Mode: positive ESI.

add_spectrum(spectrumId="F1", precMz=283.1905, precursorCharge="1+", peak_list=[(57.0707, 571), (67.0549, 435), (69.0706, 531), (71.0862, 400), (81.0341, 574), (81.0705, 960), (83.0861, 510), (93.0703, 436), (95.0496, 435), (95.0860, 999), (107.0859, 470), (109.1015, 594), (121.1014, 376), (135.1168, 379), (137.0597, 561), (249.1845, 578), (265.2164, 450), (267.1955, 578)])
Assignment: C16H27O4+; most likely C16H26O4 as [M+H]+. No structure assigned. Estimated probability 0.76. Eluted at 4.5 min.
Peak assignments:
  137.0597 C8H9O2+
  135.1168 C10H15+
  121.1014 C9H13+
  109.1015 C8H13+
  107.0859 C8H11+
  95.0860 C7H11+
  95.0496 C6H7O+
  93.0703 C7H9+
  83.0861 C6H11+
  81.0705 C6H9+
  81.0341 C5H5O+
  71.0862 C5H11+
  69.0706 C5H9+
  67.0549 C5H7+
  57.0707 C4H9+

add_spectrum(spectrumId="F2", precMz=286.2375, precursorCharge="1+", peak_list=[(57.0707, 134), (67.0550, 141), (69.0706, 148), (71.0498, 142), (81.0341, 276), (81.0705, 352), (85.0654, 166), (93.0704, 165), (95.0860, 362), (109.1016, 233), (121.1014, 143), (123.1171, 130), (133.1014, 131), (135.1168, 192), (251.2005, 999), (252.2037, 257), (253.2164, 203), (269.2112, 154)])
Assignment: Composition C16H32NO3+; not identified further. Estimated probability 0.99. Eluted at 4.6 min.
Peak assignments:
  269.2112 C16H29O3+ (loss of NH3)
  251.2005 C16H27O2+ (loss of H2O + NH3)
  135.1168 C10H15+
  133.1014 C10H13+
  123.1171 C9H15+
  121.1014 C9H13+
  109.1016 C8H13+
  95.0860 C7H11+
  93.0704 C7H9+
  85.0654 C5H9O+
  81.0705 C6H9+
  81.0341 C5H5O+
  71.0498 C4H7O+
  69.0706 C5H9+
  67.0550 C5H7+
  57.0707 C4H9+

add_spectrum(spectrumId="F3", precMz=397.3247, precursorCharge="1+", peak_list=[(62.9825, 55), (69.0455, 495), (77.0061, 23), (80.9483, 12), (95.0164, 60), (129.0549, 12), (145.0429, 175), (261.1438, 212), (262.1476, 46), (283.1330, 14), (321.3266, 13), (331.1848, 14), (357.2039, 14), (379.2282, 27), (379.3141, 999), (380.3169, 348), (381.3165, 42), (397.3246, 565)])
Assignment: Unknown. Eluted at 4.7 min.

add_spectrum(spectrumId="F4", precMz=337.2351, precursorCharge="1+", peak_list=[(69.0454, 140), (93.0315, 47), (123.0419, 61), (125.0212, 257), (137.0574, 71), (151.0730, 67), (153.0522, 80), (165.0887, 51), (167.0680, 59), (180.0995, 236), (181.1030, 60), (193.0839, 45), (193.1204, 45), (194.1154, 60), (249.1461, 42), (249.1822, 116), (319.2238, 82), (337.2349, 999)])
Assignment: C18H34NaO4+; most likely C18H34O4 as [M+Na]+. No structure assigned. This ion alone may not settle the call. Estimated probability 0.90. Eluted at 4.7 min.
Peak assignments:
  337.2349 precursor
  249.1461 C13H22NaO3+ (loss of C5H12O)
  193.1204 C10H18NaO2+
  193.0839 C9H14NaO3+
  167.0680 C7H12NaO3+
  165.0887 C8H14NaO2+
  153.0522 C6H10NaO3+
  151.0730 C7H12NaO2+
  137.0574 C6H10NaO2+
  125.0212 C4H6NaO3+
  123.0419 C5H8NaO2+
  93.0315 C4H6NaO+

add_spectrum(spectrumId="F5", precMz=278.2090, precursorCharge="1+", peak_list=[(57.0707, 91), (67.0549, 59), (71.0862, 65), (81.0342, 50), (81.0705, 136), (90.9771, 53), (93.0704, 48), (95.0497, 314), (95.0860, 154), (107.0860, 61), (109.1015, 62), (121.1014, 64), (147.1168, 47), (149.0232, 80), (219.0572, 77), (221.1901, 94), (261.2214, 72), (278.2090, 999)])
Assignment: Composition C15H29NNaO2+; not identified further. This ion alone may not settle the call. Estimated probability 0.98. Eluted at 4.7 min.
Peak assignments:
  278.2090 precursor
  221.1901 C15H25O+ (loss of H4NNaO)
  147.1168 C11H15+
  121.1014 C9H13+
  109.1015 C8H13+
  107.0860 C8H11+
  95.0860 C7H11+
  95.0497 C6H7O+
  93.0704 C7H9+
  81.0705 C6H9+
  81.0342 C5H5O+
  71.0862 C5H11+
  67.0549 C5H7+
  57.0707 C4H9+

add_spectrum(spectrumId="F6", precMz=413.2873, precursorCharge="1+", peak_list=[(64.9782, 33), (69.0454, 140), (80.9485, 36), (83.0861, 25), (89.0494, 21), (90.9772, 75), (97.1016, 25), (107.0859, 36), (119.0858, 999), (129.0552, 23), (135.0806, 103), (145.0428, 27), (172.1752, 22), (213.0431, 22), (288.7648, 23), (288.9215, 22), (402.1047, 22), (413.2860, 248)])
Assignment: C21H42NaO6+; most likely C21H42O6 as [M+Na]+. No structure assigned. This ion alone may not settle the call. Estimated probability 0.90. Eluted at 4.8 min.
Peak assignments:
  413.2860 precursor
  135.0806 C9H11O+
  119.0858 C9H11+

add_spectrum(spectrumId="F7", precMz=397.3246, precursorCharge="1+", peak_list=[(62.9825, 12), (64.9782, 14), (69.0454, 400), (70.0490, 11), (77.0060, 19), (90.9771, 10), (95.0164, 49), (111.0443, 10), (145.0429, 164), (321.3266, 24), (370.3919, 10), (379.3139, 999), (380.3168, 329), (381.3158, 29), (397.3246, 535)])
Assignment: No annotation. Eluted at 4.9 min.

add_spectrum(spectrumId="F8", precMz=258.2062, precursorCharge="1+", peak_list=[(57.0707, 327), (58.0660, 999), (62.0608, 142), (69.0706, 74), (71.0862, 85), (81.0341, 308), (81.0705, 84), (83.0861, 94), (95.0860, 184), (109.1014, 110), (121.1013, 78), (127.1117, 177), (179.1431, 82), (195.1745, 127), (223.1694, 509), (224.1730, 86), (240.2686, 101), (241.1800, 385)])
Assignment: Composition C14H28NO3+; not identified further. Estimated probability 0.98. Eluted at 4.9 min.
Peak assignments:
  241.1800 C14H25O3+ (loss of NH3)
  223.1694 C14H23O2+ (loss of H2O + NH3)
  195.1745 C13H23O+ (loss of CH5NO2)
  179.1431 C12H19O+ (loss of C2H9NO2)
  127.1117 C8H15O+
  121.1013 C9H13+
  109.1014 C8H13+
  95.0860 C7H11+
  83.0861 C6H11+
  81.0705 C6H9+
  81.0341 C5H5O+
  71.0862 C5H11+
  69.0706 C5H9+
  57.0707 C4H9+

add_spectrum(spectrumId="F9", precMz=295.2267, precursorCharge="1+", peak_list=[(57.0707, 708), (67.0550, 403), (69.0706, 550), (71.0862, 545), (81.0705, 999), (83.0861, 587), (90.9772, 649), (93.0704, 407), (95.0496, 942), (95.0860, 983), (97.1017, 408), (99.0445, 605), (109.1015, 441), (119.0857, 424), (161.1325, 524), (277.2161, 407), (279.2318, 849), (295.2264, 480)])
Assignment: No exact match. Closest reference: MG 16:1 ([M+H-H2O]+ 311.2581), shifted by -16.0313 (-CH4). 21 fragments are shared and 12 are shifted. That gives C18H31O3+. The formula is firmer than the structure. Eluted at 4.9 min.
Peak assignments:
  295.2264 precursor
  161.1325 C12H17+
  119.0857 C9H11+
  109.1015 C8H13+
  97.1017 C7H13+
  95.0860 C7H11+
  95.0496 C6H7O+
  93.0704 C7H9+
  83.0861 C6H11+
  81.0705 C6H9+
  71.0862 C5H11+
  69.0706 C5H9+
  67.0550 C5H7+
  57.0707 C4H9+

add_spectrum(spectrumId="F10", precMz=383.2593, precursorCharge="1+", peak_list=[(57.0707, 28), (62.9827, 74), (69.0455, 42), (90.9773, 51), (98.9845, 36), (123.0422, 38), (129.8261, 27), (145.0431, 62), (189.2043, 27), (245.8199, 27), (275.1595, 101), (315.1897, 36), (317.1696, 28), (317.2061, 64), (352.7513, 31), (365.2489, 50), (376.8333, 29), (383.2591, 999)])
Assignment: Unassigned. Eluted at 5.0 min.

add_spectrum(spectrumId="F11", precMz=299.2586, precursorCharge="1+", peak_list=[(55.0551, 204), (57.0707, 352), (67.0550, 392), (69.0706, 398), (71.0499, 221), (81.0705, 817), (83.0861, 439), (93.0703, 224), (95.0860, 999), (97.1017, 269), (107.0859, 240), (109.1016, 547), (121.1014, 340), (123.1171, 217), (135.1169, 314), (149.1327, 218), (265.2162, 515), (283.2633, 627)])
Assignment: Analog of FA 18:1; mass difference +15.9949, +O. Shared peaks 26, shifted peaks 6. That gives C18H34O3 ([M+H]+). Reads as an extra oxygen (hydroxylated or oxidized form). Treat the relationship as a lead only. Eluted at 5.0 min.
Peak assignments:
  265.2162 C17H29O2+ (loss of CH6O)
  149.1327 C11H17+
  135.1169 C10H15+
  123.1171 C9H15+
  121.1014 C9H13+
  109.1016 C8H13+
  107.0859 C8H11+
  97.1017 C7H13+
  95.0860 C7H11+
  93.0703 C7H9+
  83.0861 C6H11+
  81.0705 C6H9+
  71.0499 C4H7O+
  69.0706 C5H9+
  67.0550 C5H7+
  57.0707 C4H9+
  55.0551 C4H7+

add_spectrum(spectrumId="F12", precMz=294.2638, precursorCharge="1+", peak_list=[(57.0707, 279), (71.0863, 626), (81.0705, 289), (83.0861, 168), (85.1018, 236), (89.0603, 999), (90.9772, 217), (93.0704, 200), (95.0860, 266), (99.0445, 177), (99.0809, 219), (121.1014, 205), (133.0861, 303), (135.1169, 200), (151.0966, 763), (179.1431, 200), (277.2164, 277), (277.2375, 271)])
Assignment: C15H36NO4+; most likely C15H32O4 as [M+NH4]+. No structure assigned. Estimated probability 0.99. Eluted at 5.1 min.
Ranked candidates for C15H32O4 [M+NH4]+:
  2-[2-(2-nonoxyethoxy)ethoxy]ethanol, CCCCCCCCCOCCOCCOCCO: 0.22
  2-[2-[2-(6-methyloctoxy)ethoxy]ethoxy]ethanol, CCC(C)CCCCCOCCOCCOCCO: 0.04
  something else: 0.74
Peak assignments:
  277.2375 C15H33O4+ (loss of NH3)
  151.0966 C6H15O4+
  135.1169 C10H15+
  121.1014 C9H13+
  99.0809 C6H11O+
  99.0445 C5H7O2+
  95.0860 C7H11+
  93.0704 C7H9+
  85.1018 C6H13+
  83.0861 C6H11+
  81.0705 C6H9+
  71.0863 C5H11+
  57.0707 C4H9+

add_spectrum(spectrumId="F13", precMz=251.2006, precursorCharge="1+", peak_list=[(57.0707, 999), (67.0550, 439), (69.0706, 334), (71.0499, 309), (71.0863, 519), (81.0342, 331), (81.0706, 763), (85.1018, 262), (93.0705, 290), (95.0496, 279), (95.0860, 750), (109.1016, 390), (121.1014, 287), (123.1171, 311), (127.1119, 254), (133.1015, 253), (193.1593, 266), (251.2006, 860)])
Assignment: Composition C16H27O2+; not identified further. Estimated probability 1.00. Eluted at 5.1 min.
Peak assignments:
  251.2006 precursor
  193.1593 C13H21O+ (loss of C3H6O)
  133.1015 C10H13+
  127.1119 C8H15O+
  123.1171 C9H15+
  121.1014 C9H13+
  109.1016 C8H13+
  95.0860 C7H11+
  95.0496 C6H7O+
  93.0705 C7H9+
  85.1018 C6H13+
  81.0706 C6H9+
  81.0342 C5H5O+
  71.0863 C5H11+
  71.0499 C4H7O+
  69.0706 C5H9+
  67.0550 C5H7+
  57.0707 C4H9+

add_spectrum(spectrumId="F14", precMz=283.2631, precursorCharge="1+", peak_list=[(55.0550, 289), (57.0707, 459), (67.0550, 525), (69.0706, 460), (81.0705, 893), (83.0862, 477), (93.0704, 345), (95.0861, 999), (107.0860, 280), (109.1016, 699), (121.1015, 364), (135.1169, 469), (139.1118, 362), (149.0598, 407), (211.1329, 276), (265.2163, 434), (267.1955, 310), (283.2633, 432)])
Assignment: Composition C18H35O2+; not identified further. Estimated probability 1.00. Co-elutes with F11, which gives this ion as a fragment: possibly formed in the source. Eluted at 5.1 min.
Peak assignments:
  283.2633 precursor
  139.1118 C9H15O+
  135.1169 C10H15+
  121.1015 C9H13+
  109.1016 C8H13+
  107.0860 C8H11+
  95.0861 C7H11+
  93.0704 C7H9+
  83.0862 C6H11+
  81.0705 C6H9+
  69.0706 C5H9+
  67.0550 C5H7+
  57.0707 C4H9+
  55.0550 C4H7+

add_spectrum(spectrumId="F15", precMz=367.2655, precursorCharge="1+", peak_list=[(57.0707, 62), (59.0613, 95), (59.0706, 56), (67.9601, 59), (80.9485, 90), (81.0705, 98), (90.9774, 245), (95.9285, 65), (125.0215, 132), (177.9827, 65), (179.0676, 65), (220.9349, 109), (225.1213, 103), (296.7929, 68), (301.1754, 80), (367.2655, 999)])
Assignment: Not annotated. Eluted at 5.2 min.

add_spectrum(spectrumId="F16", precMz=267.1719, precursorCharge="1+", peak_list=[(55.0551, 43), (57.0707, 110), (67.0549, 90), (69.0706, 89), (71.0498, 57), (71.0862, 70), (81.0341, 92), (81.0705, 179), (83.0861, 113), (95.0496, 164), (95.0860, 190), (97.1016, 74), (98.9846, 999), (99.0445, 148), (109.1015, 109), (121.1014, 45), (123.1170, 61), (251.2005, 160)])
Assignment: C12H28O4P+; most likely C12H27O4P as [M+H]+. No structure assigned. Estimated probability 0.96. Eluted at 5.3 min.
Ranked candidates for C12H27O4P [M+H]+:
  Tributyl phosphate, CCCCOP(=O)(OCCCC)OCCCC: 0.06
  Triisobutyl phosphate, CC(C)COP(=O)(OCC(C)C)OCC(C)C: 0.04
  something else: 0.90
Peak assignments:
  123.1170 C9H15+
  121.1014 C9H13+
  109.1015 C8H13+
  98.9846 H4O4P+
  97.1016 C7H13+
  95.0860 C7H11+
  95.0496 C6H7O+
  83.0861 C6H11+
  81.0705 C6H9+
  81.0341 C5H5O+
  71.0862 C5H11+
  71.0498 C4H7O+
  69.0706 C5H9+
  67.0549 C5H7+
  57.0707 C4H9+
  55.0551 C4H7+

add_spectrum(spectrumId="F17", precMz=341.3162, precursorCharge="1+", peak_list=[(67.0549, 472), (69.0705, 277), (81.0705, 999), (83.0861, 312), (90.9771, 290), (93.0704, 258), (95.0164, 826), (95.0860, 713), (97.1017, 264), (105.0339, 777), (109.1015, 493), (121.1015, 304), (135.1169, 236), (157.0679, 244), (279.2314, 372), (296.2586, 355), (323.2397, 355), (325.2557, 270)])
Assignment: Composition C20H41N2O2+; not identified further. This ion alone may not settle the call. Estimated probability 0.96. Eluted at 5.3 min.
Peak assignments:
  296.2586 C18H34NO2+ (loss of C2H7N)
  135.1169 C10H15+
  121.1015 C9H13+
  109.1015 C8H13+
  105.0339 C7H5O+
  97.1017 C7H13+
  95.0860 C7H11+
  93.0704 C7H9+
  83.0861 C6H11+
  81.0705 C6H9+
  69.0705 C5H9+
  67.0549 C5H7+

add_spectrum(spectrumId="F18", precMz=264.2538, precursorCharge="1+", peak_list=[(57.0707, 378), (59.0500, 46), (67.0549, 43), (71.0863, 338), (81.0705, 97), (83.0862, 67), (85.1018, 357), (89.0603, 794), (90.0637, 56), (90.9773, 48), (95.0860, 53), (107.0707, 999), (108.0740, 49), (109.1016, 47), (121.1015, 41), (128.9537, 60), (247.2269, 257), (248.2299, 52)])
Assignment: C14H34NO3+; most likely C14H30O3 as [M+NH4]+. No structure assigned. Estimated probability 0.97. Eluted at 5.4 min.
Ranked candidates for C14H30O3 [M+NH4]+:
  2-(2-decoxyethoxy)ethanol, CCCCCCCCCCOCCOCCO: 0.24
  2-[2-(8-methylnonoxy)ethoxy]ethanol, CC(C)CCCCCCCOCCOCCO: 0.08
  2-[2-(7-methylnonoxy)ethoxy]ethanol, CCC(C)CCCCCCOCCOCCO: 0.04
  something else: 0.64
Peak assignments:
  247.2269 C14H31O3+ (loss of NH3)
  121.1015 C9H13+
  109.1016 C8H13+
  107.0707 C4H11O3+
  95.0860 C7H11+
  85.1018 C6H13+
  83.0862 C6H11+
  81.0705 C6H9+
  71.0863 C5H11+
  67.0549 C5H7+
  59.0500 C3H7O+
  57.0707 C4H9+

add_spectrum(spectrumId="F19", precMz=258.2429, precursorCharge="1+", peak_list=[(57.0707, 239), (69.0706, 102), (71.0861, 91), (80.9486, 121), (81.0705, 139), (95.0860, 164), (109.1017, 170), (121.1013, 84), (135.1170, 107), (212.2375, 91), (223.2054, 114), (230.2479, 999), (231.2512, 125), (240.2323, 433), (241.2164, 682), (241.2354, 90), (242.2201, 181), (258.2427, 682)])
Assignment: Composition C15H32NO2+; not identified further. Estimated probability 1.00. Eluted at 5.5 min.
Peak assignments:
  258.2427 precursor
  241.2164 C15H29O2+ (loss of NH3)
  240.2323 C15H30NO+ (loss of H2O)
  230.2479 C14H32NO+ (loss of CO)
  223.2054 C15H27O+ (loss of H2O + NH3)
  212.2375 C14H30N+ (loss of CH2O2)
  135.1170 C10H15+
  121.1013 C9H13+
  109.1017 C8H13+
  95.0860 C7H11+
  81.0705 C6H9+
  71.0861 C5H11+
  69.0706 C5H9+
  57.0707 C4H9+

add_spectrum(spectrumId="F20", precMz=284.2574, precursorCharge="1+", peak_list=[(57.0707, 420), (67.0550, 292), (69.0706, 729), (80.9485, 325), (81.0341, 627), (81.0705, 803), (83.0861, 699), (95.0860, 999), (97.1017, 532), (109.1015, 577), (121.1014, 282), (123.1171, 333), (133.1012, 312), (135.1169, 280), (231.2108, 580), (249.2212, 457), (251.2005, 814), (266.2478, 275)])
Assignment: Composition C17H34NO2+; not identified further. Estimated probability 0.99. Eluted at 5.5 min.
Peak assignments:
  266.2478 C17H32NO+ (loss of H2O)
  249.2212 C17H29O+ (loss of H2O + NH3)
  231.2108 C17H27+ (loss of 2 H2O + NH3)
  135.1169 C10H15+
  133.1012 C10H13+
  123.1171 C9H15+
  121.1014 C9H13+
  109.1015 C8H13+
  97.1017 C7H13+
  95.0860 C7H11+
  83.0861 C6H11+
  81.0705 C6H9+
  81.0341 C5H5O+
  69.0706 C5H9+
  67.0550 C5H7+
  57.0707 C4H9+

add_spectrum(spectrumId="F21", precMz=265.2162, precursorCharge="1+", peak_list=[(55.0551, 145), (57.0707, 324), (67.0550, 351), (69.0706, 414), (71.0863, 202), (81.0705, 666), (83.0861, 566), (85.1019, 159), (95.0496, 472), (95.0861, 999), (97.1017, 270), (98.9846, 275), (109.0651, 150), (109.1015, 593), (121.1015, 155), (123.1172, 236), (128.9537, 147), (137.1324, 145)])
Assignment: Composition C17H29O2+; not identified further. Estimated probability 0.99. Eluted at 5.7 min.
Peak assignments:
  137.1324 C10H17+
  123.1172 C9H15+
  121.1015 C9H13+
  109.1015 C8H13+
  109.0651 C7H9O+
  97.1017 C7H13+
  95.0861 C7H11+
  95.0496 C6H7O+
  85.1019 C6H13+
  83.0861 C6H11+
  81.0705 C6H9+
  71.0863 C5H11+
  69.0706 C5H9+
  67.0550 C5H7+
  57.0707 C4H9+
  55.0551 C4H7+

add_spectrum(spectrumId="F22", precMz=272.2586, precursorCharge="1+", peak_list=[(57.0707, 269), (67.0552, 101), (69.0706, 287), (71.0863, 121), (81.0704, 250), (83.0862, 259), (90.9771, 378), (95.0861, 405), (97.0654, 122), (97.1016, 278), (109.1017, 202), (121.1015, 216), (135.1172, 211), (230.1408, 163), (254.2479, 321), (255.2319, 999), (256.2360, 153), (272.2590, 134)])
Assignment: Composition C16H34NO2+; not identified further. Estimated probability 1.00. Eluted at 5.7 min.
Peak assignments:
  272.2590 precursor
  255.2319 C16H31O2+ (loss of NH3)
  254.2479 C16H32NO+ (loss of H2O)
  135.1172 C10H15+
  121.1015 C9H13+
  109.1017 C8H13+
  97.1016 C7H13+
  97.0654 C6H9O+
  95.0861 C7H11+
  83.0862 C6H11+
  81.0704 C6H9+
  71.0863 C5H11+
  69.0706 C5H9+
  67.0552 C5H7+
  57.0707 C4H9+

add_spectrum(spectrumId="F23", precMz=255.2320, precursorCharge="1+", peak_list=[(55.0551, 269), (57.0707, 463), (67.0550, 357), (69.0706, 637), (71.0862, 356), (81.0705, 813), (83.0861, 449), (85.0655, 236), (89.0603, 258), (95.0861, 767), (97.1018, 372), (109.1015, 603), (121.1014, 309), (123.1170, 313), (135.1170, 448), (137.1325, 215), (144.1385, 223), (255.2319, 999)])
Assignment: Composition C16H31O2+; not identified further. Estimated probability 1.00. Eluted at 5.8 min.
Peak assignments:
  255.2319 precursor
  137.1325 C10H17+
  135.1170 C10H15+
  123.1170 C9H15+
  121.1014 C9H13+
  109.1015 C8H13+
  97.1018 C7H13+
  95.0861 C7H11+
  85.0655 C5H9O+
  83.0861 C6H11+
  81.0705 C6H9+
  71.0862 C5H11+
  69.0706 C5H9+
  67.0550 C5H7+
  57.0707 C4H9+
  55.0551 C4H7+

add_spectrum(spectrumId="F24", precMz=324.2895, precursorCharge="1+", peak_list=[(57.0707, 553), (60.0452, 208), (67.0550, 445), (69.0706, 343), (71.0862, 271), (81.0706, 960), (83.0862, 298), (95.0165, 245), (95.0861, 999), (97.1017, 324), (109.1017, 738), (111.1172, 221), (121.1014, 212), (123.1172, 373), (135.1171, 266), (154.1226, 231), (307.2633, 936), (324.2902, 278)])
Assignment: Composition C20H38NO2+; not identified further. Estimated probability 1.00. Eluted at 5.8 min.
Peak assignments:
  324.2902 precursor
  307.2633 C20H35O2+ (loss of NH3)
  154.1226 C9H16NO+
  135.1171 C10H15+
  123.1172 C9H15+
  121.1014 C9H13+
  111.1172 C8H15+
  109.1017 C8H13+
  97.1017 C7H13+
  95.0861 C7H11+
  83.0862 C6H11+
  81.0706 C6H9+
  71.0862 C5H11+
  69.0706 C5H9+
  67.0550 C5H7+
  57.0707 C4H9+

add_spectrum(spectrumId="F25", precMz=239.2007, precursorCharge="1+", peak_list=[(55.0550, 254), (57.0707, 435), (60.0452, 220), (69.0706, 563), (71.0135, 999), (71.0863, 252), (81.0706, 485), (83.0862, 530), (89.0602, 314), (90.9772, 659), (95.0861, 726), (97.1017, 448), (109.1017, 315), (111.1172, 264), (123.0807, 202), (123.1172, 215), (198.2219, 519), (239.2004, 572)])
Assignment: Composition C15H27O2+; not identified further. Estimated probability 1.00. Eluted at 5.9 min.
Peak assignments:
  239.2004 precursor
  123.1172 C9H15+
  123.0807 C8H11O+
  111.1172 C8H15+
  109.1017 C8H13+
  97.1017 C7H13+
  95.0861 C7H11+
  83.0862 C6H11+
  81.0706 C6H9+
  71.0863 C5H11+
  71.0135 C3H3O2+
  69.0706 C5H9+
  57.0707 C4H9+
  55.0550 C4H7+

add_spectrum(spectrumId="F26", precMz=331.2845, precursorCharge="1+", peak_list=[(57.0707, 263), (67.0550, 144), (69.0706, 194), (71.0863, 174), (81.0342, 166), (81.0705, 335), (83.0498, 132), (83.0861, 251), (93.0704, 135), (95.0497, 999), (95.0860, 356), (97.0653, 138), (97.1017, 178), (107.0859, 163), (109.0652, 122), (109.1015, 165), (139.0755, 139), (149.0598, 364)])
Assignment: C19H39O4+; most likely C19H38O4 as [M+H]+. No structure assigned. Estimated probability 0.97. Eluted at 5.9 min.
Peak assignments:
  139.0755 C8H11O2+
  109.1015 C8H13+
  109.0652 C7H9O+
  107.0859 C8H11+
  97.1017 C7H13+
  97.0653 C6H9O+
  95.0860 C7H11+
  95.0497 C6H7O+
  93.0704 C7H9+
  83.0861 C6H11+
  83.0498 C5H7O+
  81.0705 C6H9+
  81.0342 C5H5O+
  71.0863 C5H11+
  69.0706 C5H9+
  67.0550 C5H7+
  57.0707 C4H9+

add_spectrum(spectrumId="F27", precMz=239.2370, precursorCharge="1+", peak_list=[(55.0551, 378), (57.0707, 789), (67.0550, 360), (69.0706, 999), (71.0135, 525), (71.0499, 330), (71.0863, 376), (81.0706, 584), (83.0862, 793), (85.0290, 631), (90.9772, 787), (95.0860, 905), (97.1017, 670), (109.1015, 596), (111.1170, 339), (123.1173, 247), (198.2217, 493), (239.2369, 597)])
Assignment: Composition C16H31O+; not identified further. Estimated probability 1.00. Eluted at 6.0 min.
Peak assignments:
  239.2369 precursor
  123.1173 C9H15+
  111.1170 C8H15+
  109.1015 C8H13+
  97.1017 C7H13+
  95.0860 C7H11+
  83.0862 C6H11+
  81.0706 C6H9+
  71.0863 C5H11+
  71.0499 C4H7O+
  69.0706 C5H9+
  67.0550 C5H7+
  57.0707 C4H9+
  55.0551 C4H7+

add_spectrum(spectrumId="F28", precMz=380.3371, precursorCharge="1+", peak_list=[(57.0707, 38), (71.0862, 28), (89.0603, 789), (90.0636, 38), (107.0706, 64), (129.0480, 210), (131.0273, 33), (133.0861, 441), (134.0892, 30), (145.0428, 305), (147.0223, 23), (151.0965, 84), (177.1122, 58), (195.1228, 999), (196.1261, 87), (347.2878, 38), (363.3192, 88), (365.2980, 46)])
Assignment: Composition C20H46NO5+; not identified further. This ion alone may not settle the call. Estimated probability 0.95. Eluted at 6.0 min.
Peak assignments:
  195.1228 C8H19O5+
  151.0965 C6H15O4+
  107.0706 C4H11O3+

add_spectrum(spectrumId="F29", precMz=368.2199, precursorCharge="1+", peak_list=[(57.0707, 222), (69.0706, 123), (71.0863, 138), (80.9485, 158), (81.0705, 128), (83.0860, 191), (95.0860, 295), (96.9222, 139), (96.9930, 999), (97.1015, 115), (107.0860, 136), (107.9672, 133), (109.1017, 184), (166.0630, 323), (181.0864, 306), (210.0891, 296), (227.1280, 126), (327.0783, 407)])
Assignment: Composition C18H35KNO4+; not identified further. This ion alone may not settle the call. Estimated probability 0.92. Eluted at 6.0 min.
Peak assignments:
  227.1280 C12H19O4+
  210.0891 C9H17KNO2+
  181.0864 C10H13O3+
  166.0630 C7H13KNO+
  109.1017 C8H13+
  107.0860 C8H11+
  97.1015 C7H13+
  96.9930 C4HO3+
  95.0860 C7H11+
  83.0860 C6H11+
  81.0705 C6H9+
  71.0863 C5H11+
  69.0706 C5H9+
  57.0707 C4H9+

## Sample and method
MS platform: Q Exactive
Study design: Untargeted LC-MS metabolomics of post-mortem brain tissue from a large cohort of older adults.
Run type: blank
Study: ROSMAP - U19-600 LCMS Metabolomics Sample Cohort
